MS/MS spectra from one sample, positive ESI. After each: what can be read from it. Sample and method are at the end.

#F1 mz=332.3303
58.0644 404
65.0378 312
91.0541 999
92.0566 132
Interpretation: [M]+ of C23H42N: Benzyl-dimethyl-tetradecylammonium, CCCCCCCCCCCCCC[N+](C)(C)Cc1ccccc1, or an isomer much like it. Class: Benzene and substituted derivatives. Observed at 3.0 min.
Candidates for C23H42N [M]+, with the chance of each: Benzyl-dimethyl-tetradecylammonium, CCCCCCCCCCCCCC[N+](C)(C)Cc1ccccc1 (93%); something else (7%)
Annotated peaks: 91.0541: C7H7+; 65.0378: C5H5+; 58.0644: C3H8N+

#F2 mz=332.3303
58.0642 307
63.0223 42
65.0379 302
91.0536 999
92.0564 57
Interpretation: [M]+ of C23H42N: Benzyl-dimethyl-tetradecylammonium, CCCCCCCCCCCCCC[N+](C)(C)Cc1ccccc1, or an isomer much like it. Class: Benzene and substituted derivatives. Observed at 3.0 min.
Candidates for C23H42N [M]+, with the chance of each: Benzyl-dimethyl-tetradecylammonium, CCCCCCCCCCCCCC[N+](C)(C)Cc1ccccc1 (93%); something else (7%)
Annotated peaks: 91.0536: C7H7+; 65.0379: C5H5+; 63.0223: C5H3+; 58.0642: C3H8N+

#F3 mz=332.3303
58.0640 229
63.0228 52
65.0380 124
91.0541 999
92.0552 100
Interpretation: [M]+ of C23H42N: Benzyl-dimethyl-tetradecylammonium, CCCCCCCCCCCCCC[N+](C)(C)Cc1ccccc1, or an isomer much like it. Class: Benzene and substituted derivatives. Observed at 3.0 min.
Candidates for C23H42N [M]+, with the chance of each: Benzyl-dimethyl-tetradecylammonium, CCCCCCCCCCCCCC[N+](C)(C)Cc1ccccc1 (93%); something else (7%)
Annotated peaks: 91.0541: C7H7+; 65.0380: C5H5+; 63.0228: C5H3+; 58.0640: C3H8N+

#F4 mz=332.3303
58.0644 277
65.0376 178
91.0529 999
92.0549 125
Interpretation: [M]+ of C23H42N: Benzyl-dimethyl-tetradecylammonium, CCCCCCCCCCCCCC[N+](C)(C)Cc1ccccc1, or an isomer much like it. Class: Benzene and substituted derivatives. Observed at 3.0 min.
Candidates for C23H42N [M]+, with the chance of each: Benzyl-dimethyl-tetradecylammonium, CCCCCCCCCCCCCC[N+](C)(C)Cc1ccccc1 (93%); something else (7%)
Annotated peaks: 91.0529: C7H7+; 65.0376: C5H5+; 58.0644: C3H8N+

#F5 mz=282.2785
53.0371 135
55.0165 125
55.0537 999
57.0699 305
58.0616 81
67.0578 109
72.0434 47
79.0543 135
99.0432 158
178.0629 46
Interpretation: Composition C18H36NO+; not identified further. Class: Fatty Acyls. Possibly formed in the source. Observed at 3.0 min.
Annotated peaks: 79.0543: C6H7+; 72.0434: C3H6NO+; 57.0699: C4H9+; 55.0537: C4H7+; 55.0165: C3H3O+; 53.0371: C4H5+

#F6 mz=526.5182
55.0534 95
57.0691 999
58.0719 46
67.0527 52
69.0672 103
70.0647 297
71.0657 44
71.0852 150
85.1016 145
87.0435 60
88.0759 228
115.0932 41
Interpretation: Composition C33H68NO3+; not identified further. Observed at 3.1 min.
Annotated peaks: 87.0435: C4H7O2+; 85.1016: C6H13+; 71.0852: C5H11+; 67.0527: C5H7+; 57.0691: C4H9+; 55.0534: C4H7+

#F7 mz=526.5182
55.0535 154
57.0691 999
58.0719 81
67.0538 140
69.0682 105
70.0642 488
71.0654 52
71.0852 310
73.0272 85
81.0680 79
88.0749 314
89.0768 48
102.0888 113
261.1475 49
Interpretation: Composition C33H68NO3+; not identified further. Observed at 3.1 min.
Annotated peaks: 81.0680: C6H9+; 73.0272: C3H5O2+; 71.0852: C5H11+; 69.0682: C5H9+; 67.0538: C5H7+; 57.0691: C4H9+; 55.0535: C4H7+

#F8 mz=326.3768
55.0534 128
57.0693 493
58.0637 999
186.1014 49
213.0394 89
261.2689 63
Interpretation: Composition C22H48N+; not identified further. Class: Organonitrogen compounds. Observed at 3.2 min.
Annotated peaks: 58.0637: C3H8N+; 57.0693: C4H9+; 55.0534: C4H7+

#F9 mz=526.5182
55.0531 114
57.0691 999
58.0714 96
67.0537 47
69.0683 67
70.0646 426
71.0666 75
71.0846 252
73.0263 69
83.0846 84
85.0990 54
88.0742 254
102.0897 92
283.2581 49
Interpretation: Composition C33H68NO3+; not identified further. Observed at 3.2 min.
Annotated peaks: 83.0846: C6H11+; 71.0846: C5H11+; 69.0683: C5H9+; 67.0537: C5H7+; 57.0691: C4H9+; 55.0531: C4H7+

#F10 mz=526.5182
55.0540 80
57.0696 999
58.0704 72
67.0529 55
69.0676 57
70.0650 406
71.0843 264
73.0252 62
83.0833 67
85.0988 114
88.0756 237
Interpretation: Composition C33H68NO3+; not identified further. Observed at 3.2 min.
Annotated peaks: 71.0843: C5H11+; 67.0529: C5H7+; 57.0696: C4H9+; 55.0540: C4H7+

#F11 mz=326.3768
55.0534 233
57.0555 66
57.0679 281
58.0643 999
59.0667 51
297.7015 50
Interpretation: Composition C22H48N+; not identified further. Class: Organonitrogen compounds. Observed at 3.3 min.
Annotated peaks: 58.0643: C3H8N+; 55.0534: C4H7+

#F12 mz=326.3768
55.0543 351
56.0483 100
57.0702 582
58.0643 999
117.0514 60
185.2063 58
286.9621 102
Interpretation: Composition C22H48N+; not identified further. Class: Organonitrogen compounds. Observed at 3.3 min.
Annotated peaks: 58.0643: C3H8N+; 57.0702: C4H9+; 55.0543: C4H7+

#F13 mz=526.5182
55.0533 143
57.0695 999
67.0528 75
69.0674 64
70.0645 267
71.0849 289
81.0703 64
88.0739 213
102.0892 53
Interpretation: Composition C33H68NO3+; not identified further. Observed at 3.3 min.
Annotated peaks: 81.0703: C6H9+; 71.0849: C5H11+; 67.0528: C5H7+; 57.0695: C4H9+; 55.0533: C4H7+

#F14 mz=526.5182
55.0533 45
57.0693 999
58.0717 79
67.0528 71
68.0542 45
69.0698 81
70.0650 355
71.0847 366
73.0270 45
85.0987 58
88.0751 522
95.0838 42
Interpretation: Composition C33H68NO3+; not identified further. Observed at 3.3 min.
Annotated peaks: 95.0838: C7H11+; 73.0270: C3H5O2+; 71.0847: C5H11+; 69.0698: C5H9+; 67.0528: C5H7+; 57.0693: C4H9+; 55.0533: C4H7+

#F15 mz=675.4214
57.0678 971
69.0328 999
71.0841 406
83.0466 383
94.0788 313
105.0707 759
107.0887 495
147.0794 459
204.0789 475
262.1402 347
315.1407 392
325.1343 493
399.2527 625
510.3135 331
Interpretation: Unknown. Observed at 3.3 min.

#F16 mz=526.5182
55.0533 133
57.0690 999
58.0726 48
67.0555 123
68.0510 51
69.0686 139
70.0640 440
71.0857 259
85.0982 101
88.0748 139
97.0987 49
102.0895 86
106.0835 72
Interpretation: Composition C33H68NO3+; not identified further. Observed at 3.3 min.
Annotated peaks: 71.0857: C5H11+; 69.0686: C5H9+; 67.0555: C5H7+; 57.0690: C4H9+; 55.0533: C4H7+

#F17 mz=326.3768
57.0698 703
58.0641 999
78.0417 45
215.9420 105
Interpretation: Composition C22H48N+; not identified further. Class: Organonitrogen compounds. Observed at 3.3 min.
Annotated peaks: 58.0641: C3H8N+; 57.0698: C4H9+

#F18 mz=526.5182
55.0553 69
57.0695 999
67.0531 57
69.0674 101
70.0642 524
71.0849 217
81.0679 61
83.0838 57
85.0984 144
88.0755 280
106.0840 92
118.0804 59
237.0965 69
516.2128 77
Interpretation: Composition C33H68NO3+; not identified further. Observed at 3.3 min.
Annotated peaks: 83.0838: C6H11+; 71.0849: C5H11+; 67.0531: C5H7+; 57.0695: C4H9+; 55.0553: C4H7+

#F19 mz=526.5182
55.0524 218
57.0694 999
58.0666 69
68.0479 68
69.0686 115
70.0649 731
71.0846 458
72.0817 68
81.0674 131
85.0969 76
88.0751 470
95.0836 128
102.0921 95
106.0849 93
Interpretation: Composition C33H68NO3+; not identified further. Observed at 3.3 min.
Annotated peaks: 95.0836: C7H11+; 71.0846: C5H11+; 69.0686: C5H9+; 57.0694: C4H9+

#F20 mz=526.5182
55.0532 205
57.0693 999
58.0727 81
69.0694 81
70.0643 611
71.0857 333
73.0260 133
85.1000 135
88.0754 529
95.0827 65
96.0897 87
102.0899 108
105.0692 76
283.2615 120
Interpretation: Composition C33H68NO3+; not identified further. Observed at 3.3 min.
Annotated peaks: 283.2615: C18H35O2+; 105.0692: C8H9+; 85.1000: C6H13+; 71.0857: C5H11+; 69.0694: C5H9+; 57.0693: C4H9+; 55.0532: C4H7+

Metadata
Organism: Antarctic bacteria
Acquired on: Agilent QTOF
Study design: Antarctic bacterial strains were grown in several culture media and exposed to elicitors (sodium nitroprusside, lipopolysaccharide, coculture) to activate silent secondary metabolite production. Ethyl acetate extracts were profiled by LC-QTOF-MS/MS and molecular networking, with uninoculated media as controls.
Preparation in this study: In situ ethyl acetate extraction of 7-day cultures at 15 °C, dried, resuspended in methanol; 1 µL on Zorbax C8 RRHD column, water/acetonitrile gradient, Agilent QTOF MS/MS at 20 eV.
Sample: medium: ISP4
Dataset: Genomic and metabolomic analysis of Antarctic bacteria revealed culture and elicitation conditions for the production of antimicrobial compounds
